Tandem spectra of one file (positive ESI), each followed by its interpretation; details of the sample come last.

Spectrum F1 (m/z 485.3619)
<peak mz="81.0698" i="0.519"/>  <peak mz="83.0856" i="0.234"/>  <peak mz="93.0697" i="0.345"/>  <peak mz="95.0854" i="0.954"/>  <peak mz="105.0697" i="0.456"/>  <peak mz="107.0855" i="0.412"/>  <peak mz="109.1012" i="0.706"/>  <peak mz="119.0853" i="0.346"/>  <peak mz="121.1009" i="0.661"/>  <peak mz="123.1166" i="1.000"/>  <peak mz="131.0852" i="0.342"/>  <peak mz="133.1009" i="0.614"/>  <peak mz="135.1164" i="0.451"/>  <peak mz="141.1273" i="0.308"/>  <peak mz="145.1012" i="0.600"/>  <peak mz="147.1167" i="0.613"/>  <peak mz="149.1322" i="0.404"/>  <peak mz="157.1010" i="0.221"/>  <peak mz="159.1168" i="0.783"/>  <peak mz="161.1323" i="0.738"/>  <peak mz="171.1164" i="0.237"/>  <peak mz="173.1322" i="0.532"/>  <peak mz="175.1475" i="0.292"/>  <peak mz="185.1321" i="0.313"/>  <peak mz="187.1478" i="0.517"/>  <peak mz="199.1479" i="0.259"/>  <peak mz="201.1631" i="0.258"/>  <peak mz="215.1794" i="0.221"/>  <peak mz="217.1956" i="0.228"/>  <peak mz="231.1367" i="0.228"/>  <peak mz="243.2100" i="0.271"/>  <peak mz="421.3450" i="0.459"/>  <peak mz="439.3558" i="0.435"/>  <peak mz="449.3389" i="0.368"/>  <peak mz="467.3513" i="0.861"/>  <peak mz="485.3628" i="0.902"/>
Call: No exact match. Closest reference: Platanic acid, CC(=O)C1CCC2(C(=O)O)CCC3(C)C(CCC4C5(C)CCC(O)C(C)(C)C5CCC43C)C12 ([M+H]+ 459.3469), shifted by +26.0157 (+C2H2). Ion C31H49O4+, neutral C31H48O4. The link is tentative. It comes off at 5.5 min.
Assigned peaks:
- 81.0698: C6H9+
- 93.0697: C7H9+
- 95.0854: C7H11+
- 105.0697: C8H9+
- 107.0855: C8H11+
- 109.1012: C8H13+
- 119.0853: C9H11+
- 121.1009: C9H13+
- 123.1166: C9H15+
- 131.0852: C10H11+
- 133.1009: C10H13+
- 135.1164: C10H15+
- 145.1012: C11H13+
- 147.1167: C11H15+
- 149.1322: C11H17+
- 157.1010: C12H13+
- 159.1168: C12H15+
- 161.1323: C12H17+
- 171.1164: C13H15+
- 173.1322: C13H17+
- 175.1475: C13H19+
- 185.1321: C14H17+
- 187.1478: C14H19+
- 199.1479: C15H19+
- 201.1631: C15H21+
- 215.1794: C16H23+
- 217.1956: C16H25+
- 243.2100: C18H27+
- 421.3450: C30H45O+ (loss of CH2O2 + H2O)
- 439.3558: C30H47O2+ (loss of CH2O2)
- 467.3513: C31H47O3+ (loss of H2O)
- 485.3628: C31H49O4+ precursor

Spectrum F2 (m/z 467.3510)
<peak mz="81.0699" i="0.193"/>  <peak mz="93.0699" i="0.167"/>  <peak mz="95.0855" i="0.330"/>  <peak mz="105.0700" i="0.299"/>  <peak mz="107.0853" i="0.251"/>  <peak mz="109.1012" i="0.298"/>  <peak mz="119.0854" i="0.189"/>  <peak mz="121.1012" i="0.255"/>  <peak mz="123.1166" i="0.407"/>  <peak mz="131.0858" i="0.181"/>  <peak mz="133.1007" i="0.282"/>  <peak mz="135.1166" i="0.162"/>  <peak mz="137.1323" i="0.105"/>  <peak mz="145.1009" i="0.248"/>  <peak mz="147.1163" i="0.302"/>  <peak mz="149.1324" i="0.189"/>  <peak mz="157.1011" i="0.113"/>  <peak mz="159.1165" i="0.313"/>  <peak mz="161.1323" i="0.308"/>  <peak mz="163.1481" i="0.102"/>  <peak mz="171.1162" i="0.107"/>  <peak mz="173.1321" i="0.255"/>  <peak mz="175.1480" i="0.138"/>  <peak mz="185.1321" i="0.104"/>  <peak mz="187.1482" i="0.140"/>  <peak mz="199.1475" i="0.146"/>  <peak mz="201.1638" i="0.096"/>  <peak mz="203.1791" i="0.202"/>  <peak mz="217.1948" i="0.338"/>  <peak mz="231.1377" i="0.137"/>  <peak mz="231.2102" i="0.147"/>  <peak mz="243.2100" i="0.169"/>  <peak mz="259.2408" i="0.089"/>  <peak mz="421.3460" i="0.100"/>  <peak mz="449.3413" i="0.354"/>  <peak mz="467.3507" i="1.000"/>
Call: Composition C31H47O3+; not identified further. Possibly an in-source product of F1. It comes off at 5.5 min.
Assigned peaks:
- 81.0699: C6H9+
- 93.0699: C7H9+
- 95.0855: C7H11+
- 105.0700: C8H9+
- 107.0853: C8H11+
- 109.1012: C8H13+
- 119.0854: C9H11+
- 121.1012: C9H13+
- 123.1166: C9H15+
- 131.0858: C10H11+
- 133.1007: C10H13+
- 135.1166: C10H15+
- 137.1323: C10H17+
- 145.1009: C11H13+
- 147.1163: C11H15+
- 149.1324: C11H17+
- 157.1011: C12H13+
- 159.1165: C12H15+
- 161.1323: C12H17+
- 163.1481: C12H19+
- 171.1162: C13H15+
- 173.1321: C13H17+
- 175.1480: C13H19+
- 185.1321: C14H17+
- 187.1482: C14H19+
- 199.1475: C15H19+
- 201.1638: C15H21+
- 203.1791: C15H23+
- 217.1948: C16H25+
- 231.1377: C15H19O2+
- 231.2102: C17H27+
- 243.2100: C18H27+
- 259.2408: C19H31+
- 421.3460: C30H45O+ (loss of CH2O2)
- 449.3413: C31H45O2+ (loss of H2O)
- 467.3507: C31H47O3+ precursor

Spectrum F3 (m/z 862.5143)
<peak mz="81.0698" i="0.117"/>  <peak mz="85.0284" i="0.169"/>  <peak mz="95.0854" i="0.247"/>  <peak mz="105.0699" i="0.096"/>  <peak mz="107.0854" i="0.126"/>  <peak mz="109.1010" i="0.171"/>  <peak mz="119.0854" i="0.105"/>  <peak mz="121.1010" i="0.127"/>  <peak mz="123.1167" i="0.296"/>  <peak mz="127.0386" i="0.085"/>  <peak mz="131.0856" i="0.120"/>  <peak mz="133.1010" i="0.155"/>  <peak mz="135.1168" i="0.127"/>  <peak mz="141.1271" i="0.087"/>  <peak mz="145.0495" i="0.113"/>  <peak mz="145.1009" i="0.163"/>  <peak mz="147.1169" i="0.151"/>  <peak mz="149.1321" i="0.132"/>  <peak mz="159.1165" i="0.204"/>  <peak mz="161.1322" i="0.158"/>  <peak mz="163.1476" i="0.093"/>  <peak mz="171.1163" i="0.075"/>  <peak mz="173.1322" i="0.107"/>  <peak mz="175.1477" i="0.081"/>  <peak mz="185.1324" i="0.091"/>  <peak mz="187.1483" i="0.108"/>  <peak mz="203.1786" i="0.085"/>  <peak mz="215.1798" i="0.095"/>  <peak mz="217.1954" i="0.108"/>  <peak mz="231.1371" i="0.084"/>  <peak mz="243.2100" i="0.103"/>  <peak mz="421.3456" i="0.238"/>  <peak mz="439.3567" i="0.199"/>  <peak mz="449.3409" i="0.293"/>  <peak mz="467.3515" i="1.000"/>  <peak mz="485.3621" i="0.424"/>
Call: Ion C43H76NO16+, likely [M+NH4]+ of C43H72O16; structure open. It comes off at 5.5 min.
Chance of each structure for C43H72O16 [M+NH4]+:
- Cyclopassifloside III, CC(CCC(O)(COC1OC(CO)C(O)C(O)C1O)C(C)C)C1CCC2(C)C3CCC4C(C)(C(=O)OC5OC(CO)C(O)C(O)C5O)C(O)CC(O)C45CC35CCC12C, p=0.17
- other, p=0.83
Assigned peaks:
- 81.0698: C6H9+
- 85.0284: C4H5O2+
- 95.0854: C7H11+
- 105.0699: C8H9+
- 107.0854: C8H11+
- 109.1010: C8H13+
- 119.0854: C9H11+
- 121.1010: C9H13+
- 123.1167: C9H15+
- 127.0386: C6H7O3+
- 131.0856: C10H11+
- 133.1010: C10H13+
- 135.1168: C10H15+
- 141.1271: C9H17O+
- 145.0495: C6H9O4+
- 145.1009: C11H13+
- 147.1169: C11H15+
- 149.1321: C11H17+
- 159.1165: C12H15+
- 161.1322: C12H17+
- 163.1476: C12H19+
- 171.1163: C13H15+
- 173.1322: C13H17+
- 175.1477: C13H19+
- 185.1324: C14H17+
- 187.1483: C14H19+
- 203.1786: C15H23+
- 215.1798: C16H23+
- 217.1954: C16H25+
- 231.1371: C15H19O2+
- 243.2100: C18H27+
- 421.3456: C30H45O+
- 439.3567: C30H47O2+
- 449.3409: C31H45O2+
- 467.3515: C31H47O3+
- 485.3621: C31H49O4+

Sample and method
Acquired on: Q Exactive
Material: NIH natural product standard mixture
Treatment: post-column water (control)
Project: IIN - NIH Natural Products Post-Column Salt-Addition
Tags: NIH Natural Product Library, MS/MS, Salt Adducts, Ion Identity Networking
Accession: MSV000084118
